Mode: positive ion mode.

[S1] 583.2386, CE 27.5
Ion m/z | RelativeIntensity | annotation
105.070 | 10 | C8H9+
113.060 | 49 | C6H9O2+
115.039 | 9 | C5H7O3+
121.101 | 100 | C9H13+
137.133 | 17 | C10H17+
153.018 | 98 | C7H5O4+
171.029 | 9 | C7H7O5+
251.164 | 53 | C15H23O3+
269.175 | 24 | C15H25O4+
315.071 | 9 | C13H15O9+
ID: Composition C28H39O13+; not identified further. Estimated probability 1.00.

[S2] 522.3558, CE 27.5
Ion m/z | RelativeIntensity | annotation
60.082 | 18 | C3H10N+
69.071 | 2 | 
71.074 | 7 | 
86.097 | 50 | C5H12N+
98.985 | 4 | 
104.107 | 99 | C5H14NO+
125.000 | 27 | C2H6O4P+
184.073 | 100 | C5H15NO4P+
504.344 | 7 | C26H51NO6P+ (H2O lost)
522.356 | 24 | C26H53NO7P+ (precursor)
ID: Level 3: LPC 18:1 | C26H52NO7P | [M+H]+.

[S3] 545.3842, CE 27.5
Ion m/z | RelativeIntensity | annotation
67.055 | 90 | C5H7+
79.055 | 80 | C6H7+
81.071 | 94 | C6H9+
91.055 | 64 | C7H7+
93.070 | 76 | C7H9+
95.086 | 49 | C7H11+
105.070 | 48 | C8H9+
107.086 | 44 | C8H11+
193.122 | 42 | C12H17O2+
545.384 | 100 | C33H53O6+ (precursor)
ID: Composition C33H53O6+; not identified further. Estimated probability 0.94.

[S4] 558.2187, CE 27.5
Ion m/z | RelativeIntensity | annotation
81.034 | 36 | C5H5O+
93.070 | 46 | C7H9+
105.070 | 65 | C8H9+
107.086 | 100 | C8H11+
145.101 | 47 | C11H13+
163.112 | 98 | C11H15O+
191.107 | 88 | C12H15O2+
209.117 | 36 | C12H17O3+
227.128 | 40 | C12H19O4+
353.160 | 56 | C18H25O7+
ID: Likely formula C25H32O13 ([M+NH4]+, ion C25H36NO13+). Estimated probability 1.00.

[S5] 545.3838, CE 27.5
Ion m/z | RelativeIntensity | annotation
55.055 | 38 | C4H7+
67.055 | 76 | C5H7+
79.055 | 47 | C6H7+
81.071 | 62 | C6H9+
91.055 | 37 | C7H7+
93.070 | 44 | C7H9+
95.086 | 46 | C7H11+
105.070 | 35 | C8H9+
527.374 | 69 | C33H51O5+ (H2O lost)
545.384 | 100 | C33H53O6+ (precursor)
ID: Composition C33H53O6+; not identified further. Estimated probability 0.94.

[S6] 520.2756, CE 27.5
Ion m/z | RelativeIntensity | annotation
71.050 | 36 | C4H7O+
81.070 | 32 | C6H9+
93.071 | 28 | C7H9+
95.086 | 43 | C7H11+
105.070 | 51 | C8H9+
133.101 | 58 | C10H13+
143.107 | 34 | C8H15O2+
149.133 | 31 | C11H17+
167.143 | 100 | C11H19O+
219.174 | 46 | C15H23O+
ID: Likely formula C24H38O11 ([M+NH4]+, ion C24H42NO11+). Estimated probability 0.97.

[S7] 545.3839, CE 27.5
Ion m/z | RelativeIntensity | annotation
55.055 | 46 | C4H7+
67.055 | 82 | C5H7+
79.055 | 54 | C6H7+
81.071 | 75 | C6H9+
91.055 | 54 | C7H7+
93.070 | 59 | C7H9+
95.086 | 56 | C7H11+
105.070 | 45 | C8H9+
527.373 | 57 | C33H51O5+ (H2O lost)
545.384 | 100 | C33H53O6+ (precursor)
ID: Composition C33H53O6+; not identified further. Estimated probability 0.94.

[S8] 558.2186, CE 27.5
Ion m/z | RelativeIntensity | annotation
81.034 | 39 | C5H5O+
93.070 | 51 | C7H9+
105.070 | 65 | C8H9+
107.086 | 91 | C8H11+
121.101 | 39 | C9H13+
145.101 | 44 | C11H13+
163.112 | 100 | C11H15O+
191.107 | 83 | C12H15O2+
227.127 | 35 | C12H19O4+
353.159 | 54 | C18H25O7+
ID: Likely formula C25H32O13 ([M+NH4]+, ion C25H36NO13+). Estimated probability 1.00.

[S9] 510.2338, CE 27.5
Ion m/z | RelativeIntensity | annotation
69.034 | 17 | C4H5O+
79.055 | 19 | C6H7+
91.055 | 18 | C7H7+
93.070 | 93 | C7H9+
107.086 | 17 | C8H11+
119.086 | 25 | C9H11+
121.101 | 100 | C9H13+
149.096 | 37 | C10H13O+
167.107 | 27 | C10H15O2+
311.150 | 15 | C16H23O6+ (C9H13NO4 lost)
ID: Likely formula C25H32O10 ([M+NH4]+, ion C25H36NO10+). Estimated probability 0.97.

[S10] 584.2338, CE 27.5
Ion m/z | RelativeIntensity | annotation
131.086 | 11 | C10H11+
157.065 | 8 | C11H9O+
159.081 | 13 | C11H11O+
173.060 | 10 | C11H9O2+
203.070 | 7 | C12H11O3+
204.078 | 14 | C12H12O3+•
217.086 | 10 | C13H13O3+
263.091 | 100 | C14H15O5+
281.102 | 28 | C14H17O6+
287.055 | 9 | C15H11O6+
ID: Likely formula C27H34O13 ([M+NH4]+, ion C27H38NO13+). Likely class: Lignan glycosides. Estimated probability 1.00.

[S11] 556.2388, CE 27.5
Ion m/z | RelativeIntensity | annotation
57.034 | 31 | C3H5O+
103.055 | 21 | C8H7+
131.050 | 54 | C9H7O+
137.060 | 51 | C8H9O2+
161.060 | 19 | C10H9O2+
163.075 | 100 | C10H11O2+
167.071 | 20 | C9H11O3+
181.086 | 25 | C10H13O3+
309.113 | 15 | 
359.149 | 15 | C20H23O6+ (C6H15NO6 lost)
ID: Likely formula C26H34O12 ([M+NH4]+, ion C26H38NO12+). Estimated probability 0.99.

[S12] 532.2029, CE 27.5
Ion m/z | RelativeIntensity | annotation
67.055 | 22 | C5H7+
81.034 | 16 | C5H5O+
81.071 | 13 | C6H9+
109.029 | 16 | C6H5O2+
109.102 | 46 | C8H13+
137.096 | 100 | C9H13O+
165.091 | 83 | C10H13O2+
201.112 | 10 | C10H17O4+
309.133 | 39 | C16H21O6+
327.144 | 10 | C16H23O7+
ID: Likely formula C23H30O13 ([M+NH4]+, ion C23H34NO13+). Estimated probability 0.92.

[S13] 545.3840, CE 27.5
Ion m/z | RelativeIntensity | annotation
55.055 | 45 | C4H7+
67.055 | 87 | C5H7+
79.055 | 69 | C6H7+
81.071 | 87 | C6H9+
91.055 | 63 | C7H7+
93.070 | 63 | C7H9+
95.086 | 54 | C7H11+
105.070 | 46 | C8H9+
527.373 | 50 | C33H51O5+ (H2O lost)
545.383 | 100 | C33H53O6+ (precursor)
ID: Composition C33H53O6+; not identified further. Estimated probability 0.94.

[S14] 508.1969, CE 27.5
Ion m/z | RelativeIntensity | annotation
103.055 | 23 | C8H7+
121.065 | 75 | C8H9O+
131.049 | 27 | C9H7O+
132.057 | 29 | C9H8O+•
177.055 | 18 | C10H9O3+
191.070 | 31 | C11H11O3+
192.078 | 100 | C11H12O3+•
353.102 | 18 | C20H17O6+ (C8H13NO2 lost)
371.112 | 18 | C20H19O7+ (C8H11NO lost)
508.197 | 53 | C28H30NO8+ (precursor)
ID: Composition C28H30NO8+; not identified further. Estimated probability 1.00.

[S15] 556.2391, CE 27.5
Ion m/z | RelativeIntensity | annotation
91.055 | 22 | C7H7+
103.055 | 32 | C8H7+
119.050 | 30 | C8H7O+
131.049 | 84 | C9H7O+
137.060 | 100 | C8H9O2+
161.060 | 49 | C10H9O2+
163.076 | 45 | C10H11O2+
175.076 | 56 | C11H11O2+
187.076 | 31 | C12H11O2+
189.091 | 16 | C12H13O2+
ID: Composition C26H38NO12+; not identified further. Estimated probability 1.00.

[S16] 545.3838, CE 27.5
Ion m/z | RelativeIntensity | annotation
67.055 | 95 | C5H7+
79.055 | 79 | C6H7+
81.034 | 55 | C5H5O+
81.071 | 82 | C6H9+
91.055 | 65 | C7H7+
93.070 | 79 | C7H9+
95.086 | 53 | C7H11+
193.122 | 53 | C12H17O2+
211.133 | 52 | C12H19O3+
545.384 | 100 | C33H53O6+ (precursor)
ID: Composition C33H53O6+; not identified further. Estimated probability 0.94.

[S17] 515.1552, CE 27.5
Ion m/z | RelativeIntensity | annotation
67.019 | 2 | 
89.039 | 7 | C7H5+
109.029 | 5 | C6H5O2+
117.034 | 20 | C8H5O+
127.039 | 4 | C6H7O3+
145.029 | 49 | C9H5O2+
149.060 | 7 | C9H9O2+
177.055 | 100 | C10H9O3+
178.058 | 3 | 
303.086 | 7 | C16H15O6+
ID: Ion formula probably C26H27O11+. Likely class: Cinnamic acids and derivatives. Estimated probability 0.90.

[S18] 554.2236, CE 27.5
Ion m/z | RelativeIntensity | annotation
85.029 | 6 | 
129.070 | 11 | C10H9+
157.065 | 5 | C11H9O+
174.068 | 24 | C11H10O2+•
175.076 | 10 | C11H11O2+
187.076 | 19 | C12H11O2+
189.091 | 25 | C12H13O2+
215.070 | 12 | C13H11O3+
233.081 | 100 | C13H13O4+
251.092 | 27 | C13H15O5+
ID: Level 3: related to the [M+NH4]+ ion of Isolariciresinol 9'-O-glucoside, COc1cc(C2c3cc(O)c(OC)cc3CC(CO)C2COC2OC(CO)C(O)C(O)C2O)ccc1O, with +O -H2 (+13.9793 Da). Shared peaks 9, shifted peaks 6. Likely C26H32O12, observed as [M+NH4]+. The formula is firmer than the structure.

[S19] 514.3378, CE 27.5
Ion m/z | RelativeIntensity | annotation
69.078 | 29 | 
81.070 | 28 | C6H9+
91.055 | 24 | C7H7+
93.070 | 24 | C7H9+
95.086 | 24 | C7H11+
119.086 | 19 | C9H11+
121.102 | 19 | C9H13+
177.055 | 21 | C10H9O3+
281.227 | 38 | C21H29+
317.247 | 100 | C21H33O2+ (C6H15NO6 lost)
ID: Likely formula C27H44O8 ([M+NH4]+, ion C27H48NO8+). Likely class: Steroids and steroid derivatives. Estimated probability 0.92.
Chance of each structure for C27H44O8 [M+NH4]+: Pregn-5-ene-3,16,20-triol 3-glucoside, CC(O)C1C(O)CC2C3CC=C4CC(OC5OC(CO)C(O)C(O)C5O)CCC4(C)C3CCC21C (0.06); CC12CCC3C(CCC4CC(OC5OC(CO)C(O)C(O)C5O)CCC43C)C1=CCC2C(O)CO (0.04); not listed (0.90)

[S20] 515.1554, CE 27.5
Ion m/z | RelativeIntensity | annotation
89.039 | 7 | C7H5+
109.029 | 5 | C6H5O2+
117.034 | 22 | C8H5O+
127.039 | 5 | C6H7O3+
145.029 | 52 | C9H5O2+
149.060 | 7 | C9H9O2+
177.055 | 100 | C10H9O3+
178.058 | 3 | 
209.154 | 4 | 
303.086 | 7 | C16H15O6+
ID: Ion formula probably C26H27O11+. Likely class: Cinnamic acids and derivatives. Estimated probability 0.90.

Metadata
Study organism: Persicaria chinensis
Mass spectrometer: Q Exactive
Dataset: Reference metabolome of Persicaria chinensis, several tissues, redundant spectra removed
